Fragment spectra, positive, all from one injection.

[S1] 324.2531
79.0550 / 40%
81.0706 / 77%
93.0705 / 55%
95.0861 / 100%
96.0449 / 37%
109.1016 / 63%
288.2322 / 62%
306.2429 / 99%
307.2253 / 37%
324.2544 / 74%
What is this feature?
Ion formula C19H34NO3+; adduct and structure open. (p = 0.99). tR 7.8 min.
Annotated peaks: 79.0550 = C6H7+ | 81.0706 = C6H9+ | 93.0705 = C7H9+ | 95.0861 = C7H11+ | 96.0449 = C5H6NO+ | 109.1016 = C8H13+ | 288.2322 = C19H30NO+ (loss of 2 H2O) | 306.2429 = C19H32NO2+ (loss of H2O) | 324.2544 = precursor

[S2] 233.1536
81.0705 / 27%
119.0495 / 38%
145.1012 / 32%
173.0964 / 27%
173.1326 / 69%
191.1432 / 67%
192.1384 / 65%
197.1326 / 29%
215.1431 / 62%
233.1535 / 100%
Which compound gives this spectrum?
Ion formula C15H21O2+; adduct and structure open. (p = 1.00). tR 8.1 min.
Annotated peaks: 81.0705 = C6H9+ | 119.0495 = C8H7O+ | 145.1012 = C11H13+ (loss of C4H8O2) | 173.0964 = C12H13O+ (loss of C3H8O) | 173.1326 = C13H17+ (loss of C2H4O2) | 191.1432 = C13H19O+ (loss of C2H2O) | 197.1326 = C15H17+ (loss of 2 H2O) | 215.1431 = C15H19O+ (loss of H2O) | 233.1535 = precursor

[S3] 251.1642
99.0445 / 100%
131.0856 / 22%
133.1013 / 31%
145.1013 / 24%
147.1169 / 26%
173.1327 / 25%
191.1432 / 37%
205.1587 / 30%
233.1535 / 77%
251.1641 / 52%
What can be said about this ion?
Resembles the [M+H]+ spectrum of Damsin (C=C1C(=O)OC2C1CCC(C)C1CCC(=O)C12C, m/z 249.1485); the precursor differs by +H2. 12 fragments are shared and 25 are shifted. Likely C15H22O3, observed as [M+H]+. The formula is firmer than the structure. tR 8.2 min.
Annotated peaks: 131.0856 = C10H11+ | 133.1013 = C10H13+ | 145.1013 = C11H13+ | 147.1169 = C11H15+ | 173.1327 = C13H17+ (loss of C2H6O3) | 191.1432 = C13H19O+ (loss of C2H4O2) | 205.1587 = C14H21O+ (loss of CH2O2) | 233.1535 = C15H21O2+ (loss of H2O) | 251.1641 = precursor

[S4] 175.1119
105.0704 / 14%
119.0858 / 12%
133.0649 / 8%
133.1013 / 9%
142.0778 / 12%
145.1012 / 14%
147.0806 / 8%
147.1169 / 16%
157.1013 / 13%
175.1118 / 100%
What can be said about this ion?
Ion formula C12H15O+; adduct and structure open. (p = 1.00). tR 8.3 min.
Annotated peaks: 105.0704 = C8H9+ (loss of C4H6O) | 119.0858 = C9H11+ (loss of C3H4O) | 133.0649 = C9H9O+ (loss of C3H6) | 133.1013 = C10H13+ (loss of C2H2O) | 142.0778 = C11H10+• | 145.1012 = C11H13+ (loss of CH2O) | 147.0806 = C10H11O+ (loss of C2H4) | 147.1169 = C11H15+ (loss of CO) | 157.1013 = C12H13+ (loss of H2O) | 175.1118 = precursor

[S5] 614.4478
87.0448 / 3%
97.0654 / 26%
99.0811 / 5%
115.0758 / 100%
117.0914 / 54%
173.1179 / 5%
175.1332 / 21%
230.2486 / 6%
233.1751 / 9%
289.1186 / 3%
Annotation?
Likely formula C30H60O11 ([M+NH4]+, ion C30H64NO11+). Class: Organooxygen compounds. (p = 0.94). tR 9.4 min.
Annotated peaks: 97.0654 = C6H9O+ | 99.0811 = C6H11O+ | 115.0758 = C6H11O2+ | 117.0914 = C6H13O2+ | 173.1179 = C9H17O3+ | 175.1332 = C9H19O3+ | 230.2486 = C14H32NO+ | 233.1751 = C12H25O4+
Ranked candidates for C30H60O11 [M+NH4]+: CC(O)COC(C)COC(C)COC(C)COC(C)COC(C)COC(C)COC(C)COC(C)COCC1CO1 (in silico), p=14% | CC(CO)OCC(C)OCC(C)OCC(C)OCC(C)OCC(C)OCC(C)OCC(C)OCC(C)OCC1CO1 (in silico), p=3% | not listed, p=83%

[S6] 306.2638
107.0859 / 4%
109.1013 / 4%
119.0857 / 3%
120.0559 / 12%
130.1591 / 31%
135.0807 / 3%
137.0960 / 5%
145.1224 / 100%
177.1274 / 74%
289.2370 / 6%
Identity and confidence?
Ion formula C16H36NO4+; adduct and structure open. This ion alone may not settle the call. (p = 0.95). tR 9.5 min.
Annotated peaks: 130.1591 = C8H20N+ | 137.0960 = C9H13O+ | 145.1224 = C8H17O2+

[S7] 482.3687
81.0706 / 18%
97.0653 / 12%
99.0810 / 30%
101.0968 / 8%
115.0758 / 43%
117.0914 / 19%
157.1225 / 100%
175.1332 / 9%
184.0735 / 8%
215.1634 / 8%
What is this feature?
Likely formula C24H48O8 ([M+NH4]+, ion C24H52NO8+). (p = 0.93). tR 9.6 min.
Annotated peaks: 81.0706 = C6H9+ | 97.0653 = C6H9O+ | 99.0810 = C6H11O+ | 101.0968 = C6H13O+ | 115.0758 = C6H11O2+ | 117.0914 = C6H13O2+ | 157.1225 = C9H17O2+ | 175.1332 = C9H19O3+

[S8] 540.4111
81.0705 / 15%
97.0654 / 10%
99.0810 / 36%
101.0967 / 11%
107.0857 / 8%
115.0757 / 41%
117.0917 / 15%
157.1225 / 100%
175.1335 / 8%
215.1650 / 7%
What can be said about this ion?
Likely formula C27H54O9 ([M+NH4]+, ion C27H58NO9+). Class: Organooxygen compounds. (p = 0.93). tR 9.9 min.
Annotated peaks: 81.0705 = C6H9+ | 97.0654 = C6H9O+ | 99.0810 = C6H11O+ | 101.0967 = C6H13O+ | 107.0857 = C8H11+ | 115.0757 = C6H11O2+ | 117.0917 = C6H13O2+ | 157.1225 = C9H17O2+ | 175.1335 = C9H19O3+ | 215.1650 = C12H23O3+
Ranked candidates for C27H54O9 [M+NH4]+: C=CCOCC(C)OCC(C)OCC(C)OCC(C)OCC(C)OCC(C)OCC(C)OCC(C)O (in silico), p=20% | not listed, p=80%

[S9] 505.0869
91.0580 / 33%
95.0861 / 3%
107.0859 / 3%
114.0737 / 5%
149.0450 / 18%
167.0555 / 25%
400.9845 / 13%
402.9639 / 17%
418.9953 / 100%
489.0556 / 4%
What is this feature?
No annotation. tR 10.0 min.

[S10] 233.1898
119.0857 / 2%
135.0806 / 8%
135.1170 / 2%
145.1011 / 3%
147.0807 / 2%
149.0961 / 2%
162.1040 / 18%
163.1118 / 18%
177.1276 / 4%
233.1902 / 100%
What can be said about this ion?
Ion formula C16H25O+; adduct and structure open. (p = 1.00). tR 10.3 min.
Annotated peaks: 119.0857 = C9H11+ | 135.0806 = C9H11O+ (loss of C7H14) | 135.1170 = C10H15+ (loss of C6H10O) | 145.1011 = C11H13+ (loss of C5H12O) | 147.0807 = C10H11O+ (loss of C6H14) | 149.0961 = C10H13O+ (loss of C6H12) | 162.1040 = C11H14O+• | 163.1118 = C11H15O+ (loss of C5H10) | 177.1276 = C12H17O+ (loss of C4H8) | 233.1902 = precursor

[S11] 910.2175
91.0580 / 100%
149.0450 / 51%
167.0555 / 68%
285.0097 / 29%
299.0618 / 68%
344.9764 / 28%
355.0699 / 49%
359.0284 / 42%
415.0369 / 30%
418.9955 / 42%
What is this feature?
No annotation. tR 11.1 min.

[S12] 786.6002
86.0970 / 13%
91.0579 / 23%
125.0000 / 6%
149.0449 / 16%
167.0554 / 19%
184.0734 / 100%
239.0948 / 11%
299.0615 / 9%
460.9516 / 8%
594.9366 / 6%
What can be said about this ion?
Fragments are those of a phosphatidylcholine. Mass fits PC 36:2, C44H84NO8P, as [M+H]+. tR 11.3 min.
Annotated peaks: 86.0970 = C5H12N+ | 125.0000 = C2H6O4P+ | 149.0449 = C5H9O5+ | 184.0734 = C5H15NO4P+ | 239.0948 = C15H13NO2+•

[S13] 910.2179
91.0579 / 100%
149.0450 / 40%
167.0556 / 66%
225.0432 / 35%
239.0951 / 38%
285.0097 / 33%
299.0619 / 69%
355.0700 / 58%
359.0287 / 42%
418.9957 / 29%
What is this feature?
No confident match or formula. tR 12.1 min.

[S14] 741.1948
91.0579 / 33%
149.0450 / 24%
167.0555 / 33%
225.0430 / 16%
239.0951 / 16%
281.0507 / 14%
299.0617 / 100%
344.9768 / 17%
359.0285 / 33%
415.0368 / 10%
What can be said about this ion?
No confident match or formula. tR 12.4 min.

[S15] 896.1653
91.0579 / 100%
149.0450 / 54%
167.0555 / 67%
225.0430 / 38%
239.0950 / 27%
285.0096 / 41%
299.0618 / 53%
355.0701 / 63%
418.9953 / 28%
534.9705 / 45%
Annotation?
No confident match or formula. tR 12.4 min.

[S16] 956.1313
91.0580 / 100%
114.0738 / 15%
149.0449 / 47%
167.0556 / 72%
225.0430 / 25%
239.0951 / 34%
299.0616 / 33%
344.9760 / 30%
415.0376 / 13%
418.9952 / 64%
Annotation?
No confident match or formula. tR 12.8 min.

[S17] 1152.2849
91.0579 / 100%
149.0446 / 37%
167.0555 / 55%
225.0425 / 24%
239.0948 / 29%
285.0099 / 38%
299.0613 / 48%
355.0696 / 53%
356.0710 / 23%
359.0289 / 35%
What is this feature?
No confident match or formula. tR 12.8 min.

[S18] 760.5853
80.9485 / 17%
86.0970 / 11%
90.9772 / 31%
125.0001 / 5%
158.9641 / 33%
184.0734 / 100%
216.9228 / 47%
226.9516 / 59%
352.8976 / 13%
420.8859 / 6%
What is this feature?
phosphatidylcholine; PC 34:1; C42H82NO8P; [M+H]+. tR 13.1 min.
Annotated peaks: 86.0970 = C5H12N+ | 125.0001 = C2H6O4P+ | 184.0734 = C5H15NO4P+

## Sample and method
Source given for the study: environmental samples
Mass spectrometer: Q Exactive
Preparation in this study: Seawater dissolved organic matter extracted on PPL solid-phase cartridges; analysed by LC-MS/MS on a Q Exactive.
Sample: setting: coastal survey (SMART); material: seawater dissolved organic matter (PPL extract); extract: PPL solid phase extraction
Project: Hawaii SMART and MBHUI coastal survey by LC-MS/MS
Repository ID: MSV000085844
